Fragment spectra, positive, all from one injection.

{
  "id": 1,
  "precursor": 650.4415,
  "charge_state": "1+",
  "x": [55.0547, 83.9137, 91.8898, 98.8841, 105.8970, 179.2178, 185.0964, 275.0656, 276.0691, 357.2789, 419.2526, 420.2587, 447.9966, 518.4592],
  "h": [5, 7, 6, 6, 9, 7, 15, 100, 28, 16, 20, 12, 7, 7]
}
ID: Unassigned. Retention 412 s.

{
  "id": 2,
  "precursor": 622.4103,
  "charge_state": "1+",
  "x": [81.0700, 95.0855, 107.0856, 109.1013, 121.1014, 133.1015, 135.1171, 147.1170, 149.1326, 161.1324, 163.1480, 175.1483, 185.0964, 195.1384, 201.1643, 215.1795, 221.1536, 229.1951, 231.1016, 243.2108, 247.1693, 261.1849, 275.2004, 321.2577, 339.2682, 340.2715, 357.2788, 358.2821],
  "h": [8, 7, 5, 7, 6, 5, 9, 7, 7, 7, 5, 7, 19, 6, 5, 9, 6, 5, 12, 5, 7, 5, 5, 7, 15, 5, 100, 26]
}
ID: C38H56NO6+; most likely C38H52O6 as [M+NH4]+. No structure assigned. Class: Steroids and steroid derivatives. Estimated probability 0.94. Retention 413 s.
Peaks:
- 81.0700: C6H9+
- 95.0855: C7H11+
- 107.0856: C8H11+
- 109.1013: C8H13+
- 121.1014: C9H13+
- 133.1015: C10H13+
- 135.1171: C10H15+
- 147.1170: C11H15+
- 149.1326: C11H17+
- 161.1324: C12H17+
- 163.1480: C12H19+
- 175.1483: C13H19+
- 185.0964: C13H13O+
- 195.1384: C12H19O2+
- 201.1643: C15H21+
- 215.1795: C16H23+
- 221.1536: C14H21O2+
- 229.1951: C17H25+
- 231.1016: C14H15O3+
- 243.2108: C18H27+
- 247.1693: C16H23O2+
- 261.1849: C17H25O2+
- 275.2004: C18H27O2+
- 321.2577: C24H33+
- 339.2682: C24H35O+
- 357.2788: C24H37O2+
Possible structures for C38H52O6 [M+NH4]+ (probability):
- COc1ccc2cc(C(C)C(=O)OC3CCC4(C)C(C3)CC(O)C3C4CCC4(C)C(C(C)CCC(=O)O)CCC34)ccc2c1 (in silico), p=9%
- COc1ccc2cc(C(C)C(=O)OC3CCC4(C)C(CCC5C4CC(O)C4(C)C(C(C)CCC(=O)O)CCC54)C3)ccc2c1 (in silico), p=3%
- none of these, p=88%

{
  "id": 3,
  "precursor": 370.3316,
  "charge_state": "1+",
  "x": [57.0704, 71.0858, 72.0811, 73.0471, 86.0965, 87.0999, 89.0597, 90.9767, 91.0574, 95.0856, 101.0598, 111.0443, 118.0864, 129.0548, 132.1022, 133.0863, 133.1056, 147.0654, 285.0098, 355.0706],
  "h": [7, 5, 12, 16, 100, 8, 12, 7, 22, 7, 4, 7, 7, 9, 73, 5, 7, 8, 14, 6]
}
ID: C22H44NO3+; most likely C22H43NO3 as [M+H]+. No structure assigned. Class: Carboxylic acids and derivatives. Estimated probability 0.93. Retention 415 s.
Peaks:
- 57.0704: C4H9+
- 71.0858: C5H11+
- 72.0811: C4H10N+
- 86.0965: C5H12N+
- 95.0856: C7H11+
- 101.0598: C5H9O2+
- 111.0443: C6H7O2+
- 118.0864: C5H12NO2+
- 129.0548: C6H9O3+
- 132.1022: C6H14NO2+
Possible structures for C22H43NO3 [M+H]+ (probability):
- Leu-C16:0, CCCCCCCCCCCCCCCC(=O)NC(CC(C)C)C(=O)O, p=30%
- N-Palmitoyl isoleucine, CCCCCCCCCCCCCCCC(=O)NC(C(=O)O)C(C)CC, p=9%
- none of these, p=61%

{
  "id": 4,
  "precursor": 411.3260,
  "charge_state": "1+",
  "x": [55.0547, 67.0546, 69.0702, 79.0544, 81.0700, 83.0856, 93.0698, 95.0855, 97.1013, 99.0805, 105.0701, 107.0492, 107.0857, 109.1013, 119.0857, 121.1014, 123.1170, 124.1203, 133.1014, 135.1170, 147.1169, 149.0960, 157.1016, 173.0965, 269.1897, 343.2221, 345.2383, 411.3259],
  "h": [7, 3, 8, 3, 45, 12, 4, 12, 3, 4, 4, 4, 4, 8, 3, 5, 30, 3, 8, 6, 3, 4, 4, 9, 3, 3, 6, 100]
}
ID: The ion is C28H43O2+. Class: Steroids and steroid derivatives. Estimated probability 1.00. Retention 418 s.
Peaks:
- 55.0547: C4H7+
- 67.0546: C5H7+
- 69.0702: C5H9+
- 79.0544: C6H7+
- 81.0700: C6H9+
- 83.0856: C6H11+
- 93.0698: C7H9+
- 95.0855: C7H11+
- 97.1013: C7H13+
- 99.0805: C6H11O+
- 105.0701: C8H9+
- 107.0492: C7H7O+
- 107.0857: C8H11+
- 109.1013: C8H13+
- 119.0857: C9H11+
- 121.1014: C9H13+
- 123.1170: C9H15+
- 133.1014: C10H13+
- 135.1170: C10H15+
- 147.1169: C11H15+
- 149.0960: C10H13O+
- 157.1016: C12H13+
- 173.0965: C12H13O+
- 269.1897: C19H25O+ loss of C9H18O
- 411.3259: precursor

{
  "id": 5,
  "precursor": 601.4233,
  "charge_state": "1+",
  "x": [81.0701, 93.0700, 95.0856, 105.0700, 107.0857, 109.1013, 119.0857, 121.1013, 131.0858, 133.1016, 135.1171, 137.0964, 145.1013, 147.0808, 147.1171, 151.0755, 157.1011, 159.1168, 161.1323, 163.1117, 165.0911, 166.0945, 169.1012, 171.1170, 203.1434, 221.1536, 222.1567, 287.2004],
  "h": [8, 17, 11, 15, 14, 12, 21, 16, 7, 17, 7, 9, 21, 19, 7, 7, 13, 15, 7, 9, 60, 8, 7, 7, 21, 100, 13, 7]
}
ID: The ion is C40H57O4+. Class: Prenol lipids. Estimated probability 1.00. Retention 425 s.
Peaks:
- 81.0701: C6H9+
- 93.0700: C7H9+
- 95.0856: C7H11+
- 105.0700: C8H9+
- 107.0857: C8H11+
- 109.1013: C8H13+
- 119.0857: C9H11+
- 121.1013: C9H13+
- 131.0858: C10H11+
- 133.1016: C10H13+
- 135.1171: C10H15+
- 137.0964: C9H13O+
- 145.1013: C11H13+
- 147.0808: C10H11O+
- 147.1171: C11H15+
- 151.0755: C9H11O2+
- 157.1011: C12H13+
- 159.1168: C12H15+
- 161.1323: C12H17+
- 163.1117: C11H15O+
- 165.0911: C10H13O2+
- 169.1012: C13H13+
- 171.1170: C13H15+
- 203.1434: C14H19O+
- 221.1536: C14H21O2+
- 287.2004: C19H27O2+

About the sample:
Organism or sample type: Homo sapiens
Instrument: Q Exactive
Study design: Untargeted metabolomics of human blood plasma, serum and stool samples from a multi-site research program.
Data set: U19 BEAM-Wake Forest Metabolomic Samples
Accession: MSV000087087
